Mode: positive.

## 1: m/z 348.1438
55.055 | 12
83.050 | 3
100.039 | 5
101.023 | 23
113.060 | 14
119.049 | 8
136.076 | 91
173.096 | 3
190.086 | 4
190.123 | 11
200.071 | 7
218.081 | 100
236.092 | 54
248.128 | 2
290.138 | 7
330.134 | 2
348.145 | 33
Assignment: Best ion formula, uncertain: C18H22NO6+. tR 567 s.
Annotated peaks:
  348.145 C18H22NO6+ (precursor)
  290.138 C16H20NO4+ (loss of C2H2O2)
  236.092 C12H14NO4+
  218.081 C12H12NO3+
  200.071 C12H10NO2+
  190.123 C12H16NO+
  136.076 C8H10NO+
  119.049 C8H7O+
  113.060 C6H9O2+
  101.023 C4H5O3+
  100.039 C4H6NO2+
  55.055 C4H7+

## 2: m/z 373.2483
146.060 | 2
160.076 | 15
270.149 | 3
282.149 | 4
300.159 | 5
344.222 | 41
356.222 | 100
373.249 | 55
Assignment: Likely formula C22H32N2O3 ([M+H]+, ion C22H33N2O3+). Class: Harmala alkaloids. tR 570 s.
Annotated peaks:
  373.249 C22H33N2O3+ (precursor)
  356.222 C22H30NO3+ (loss of NH3)
  344.222 C21H30NO3+ (loss of CH3N)
  300.159 C18H22NO3+ (loss of C4H11N)
  160.076 C10H10NO+
Structure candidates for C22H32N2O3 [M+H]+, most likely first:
  CCCCOC(=O)CCCCCCC1NCCc2c1[nH]c1ccc(O)cc21 (in silico) 0.10
  other 0.90

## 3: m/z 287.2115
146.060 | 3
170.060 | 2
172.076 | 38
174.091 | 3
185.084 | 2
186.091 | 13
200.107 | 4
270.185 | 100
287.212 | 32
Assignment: Ion formula C18H27N2O+; adduct and structure open. tR 571 s.
Annotated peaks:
  287.212 C18H27N2O+ (precursor)
  270.185 C18H24NO+ (loss of NH3)
  186.091 C12H12NO+
  172.076 C11H10NO+
Structure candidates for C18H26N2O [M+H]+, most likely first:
  1-hexyl-6-methoxy-2,3,4,9-tetrahydro-1H-pyrido[3,4-b]indole, CCCCCCC1NCCc2c1[nH]c1ccc(OC)cc21 0.10
  CCCCCC=CCNCCc1c[nH]c2ccc(O)cc12 (in silico) 0.07
  CCCCCCCC1NCCc2c1[nH]c1ccc(O)cc21 (in silico) 0.04
  other 0.79

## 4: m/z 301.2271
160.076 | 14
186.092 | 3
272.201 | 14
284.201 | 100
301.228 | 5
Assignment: Best ion formula, uncertain: C19H29N2O+. tR 575 s.
Annotated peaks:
  301.228 C19H29N2O+ (precursor)
  284.201 C19H26NO+ (loss of NH3)
  272.201 C18H26NO+ (loss of CH3N)
  160.076 C10H10NO+

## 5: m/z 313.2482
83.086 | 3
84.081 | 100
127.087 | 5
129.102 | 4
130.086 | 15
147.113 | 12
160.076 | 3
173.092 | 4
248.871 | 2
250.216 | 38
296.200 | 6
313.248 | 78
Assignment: Ion formula C17H33N2O3+; adduct and structure open. Class: Carboxylic acids and derivatives. tR 577 s.
Annotated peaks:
  313.248 C17H33N2O3+ (precursor)
  250.216 C16H28NO+ (loss of CH5NO2)
  173.092 C7H13N2O3+
  147.113 C6H15N2O2+
  130.086 C6H12NO2+
  127.087 C6H11N2O+
  84.081 C5H10N+

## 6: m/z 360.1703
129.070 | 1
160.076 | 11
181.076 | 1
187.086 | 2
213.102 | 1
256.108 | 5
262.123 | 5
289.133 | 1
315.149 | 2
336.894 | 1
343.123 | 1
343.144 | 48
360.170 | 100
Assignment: Best ion formula, uncertain: C22H22N3O2+. tR 577 s.
Annotated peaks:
  360.170 C22H22N3O2+ (precursor)
  343.144 C22H19N2O2+ (loss of NH3)
  262.123 C18H16NO+ (loss of C4H6N2O)
  256.108 C14H14N3O2+
  160.076 C10H10NO+

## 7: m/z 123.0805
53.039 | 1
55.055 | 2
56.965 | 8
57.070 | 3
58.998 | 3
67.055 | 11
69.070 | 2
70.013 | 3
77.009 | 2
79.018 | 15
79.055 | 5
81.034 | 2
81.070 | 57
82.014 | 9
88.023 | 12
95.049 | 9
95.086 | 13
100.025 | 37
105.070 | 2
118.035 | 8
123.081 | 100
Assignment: Likely formula C8H10O ([M+H]+, ion C8H11O+). tR 580 s.
Annotated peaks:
  123.081 C8H11O+ (precursor)
  95.086 C7H11+ (loss of CO)
  95.049 C6H7O+ (loss of C2H4)
  81.070 C6H9+ (loss of C2H2O)
  79.055 C6H7+ (loss of C2H4O)
  79.018 C5H3O+ (loss of C3H8)
  67.055 C5H7+ (loss of C3H4O)
  57.070 C4H9+ (loss of C4H2O)
Structure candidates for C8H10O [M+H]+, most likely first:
  4-Ethylphenol, CCc1ccc(O)cc1 0.13
  1-Phenylethanol, CC(O)c1ccccc1 0.05
  2-Methylbenzyl alcohol, Cc1ccccc1CO 0.04
  2,6-Xylenol, Cc1cccc(C)c1O 0.03
  other 0.75

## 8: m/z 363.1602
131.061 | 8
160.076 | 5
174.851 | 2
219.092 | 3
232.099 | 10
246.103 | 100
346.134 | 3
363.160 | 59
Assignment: Likely formula C24H18N4 ([M+H]+, ion C24H19N4+). Class: Indoles and derivatives. tR 583 s.
Annotated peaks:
  363.160 C24H19N4+ (precursor)
  246.103 C16H12N3+
  232.099 C16H12N2+•
  131.061 C8H7N2+

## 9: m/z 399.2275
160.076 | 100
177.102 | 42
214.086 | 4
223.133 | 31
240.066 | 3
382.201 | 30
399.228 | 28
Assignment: Ion formula C23H31N2O4+; adduct and structure open. Class: Indoles and derivatives. tR 586 s.
Annotated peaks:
  399.228 C23H31N2O4+ (precursor)
  382.201 C23H28NO4+ (loss of NH3)
  223.133 C13H19O3+
  214.086 C13H12NO2+
  177.102 C10H13N2O+
  160.076 C10H10NO+

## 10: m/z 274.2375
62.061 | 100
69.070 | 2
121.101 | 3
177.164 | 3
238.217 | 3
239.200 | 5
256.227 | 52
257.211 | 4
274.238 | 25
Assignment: Likely formula C15H31NO3 ([M+H]+, ion C15H32NO3+). tR 591 s.
Annotated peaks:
  274.238 C15H32NO3+ (precursor)
  257.211 C15H29O3+ (loss of NH3)
  256.227 C15H30NO2+ (loss of H2O)
  239.200 C15H27O2+ (loss of H2O + NH3)
  62.061 C2H8NO+
Structure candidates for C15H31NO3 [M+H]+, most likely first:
  CCCCCCCCCCC(O)CC(=O)NCCO (in silico) 0.09
  O=C(CCCCCCCCCCCCO)NCCO (in silico) 0.09
  other 0.82

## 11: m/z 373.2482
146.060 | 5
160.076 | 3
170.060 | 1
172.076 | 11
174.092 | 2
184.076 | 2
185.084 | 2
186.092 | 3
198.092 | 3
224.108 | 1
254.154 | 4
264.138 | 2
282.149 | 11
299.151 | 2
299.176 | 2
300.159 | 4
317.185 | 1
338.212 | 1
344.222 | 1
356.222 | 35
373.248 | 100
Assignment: Best ion formula, uncertain: C22H33N2O3+. tR 595 s.
Annotated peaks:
  373.248 C22H33N2O3+ (precursor)
  356.222 C22H30NO3+ (loss of NH3)
  300.159 C18H22NO3+ (loss of C4H11N)
  299.176 C18H23N2O2+ (loss of C4H10O)
  254.154 C17H20NO+
  198.092 C13H12NO+
  186.092 C12H12NO+
  184.076 C12H10NO+
  174.092 C11H12NO+
  172.076 C11H10NO+
  160.076 C10H10NO+
  146.060 C9H8NO+

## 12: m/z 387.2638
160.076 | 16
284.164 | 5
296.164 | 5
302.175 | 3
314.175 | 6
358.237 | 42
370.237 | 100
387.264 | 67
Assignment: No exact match. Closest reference: Piperine, O=C(C=CC=Cc1ccc2c(c1)OCO2)N1CCCCC1 ([M+NH4]+ 303.1703), shifted by +84.0939 (+C6H12). Formula C23H31NO3, [M+NH4]+. Treat the relationship as a lead only. tR 597 s.
Annotated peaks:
  387.264 C23H35N2O3+ (precursor)
  370.237 C23H32NO3+ (loss of NH3)
  358.237 C22H32NO3+ (loss of CH3N)
  284.164 C18H22NO2+
  160.076 C10H10NO+

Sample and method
Organism: Caenorhabditis elegans
Instrument: Q Exactive HF
Method: positive mode, MS2 top10
Genotype: wild type
Material: worm body (endo-metabolome)
Strain: N2 (wild type)
Data set: Serotonin biosynthesis and metabolism in C. elegans
Keywords: metabolomics, C. elegans, serotonin, tryptophan hydroxylase, phenylalanine hydroxylase, biosynthesis
Repository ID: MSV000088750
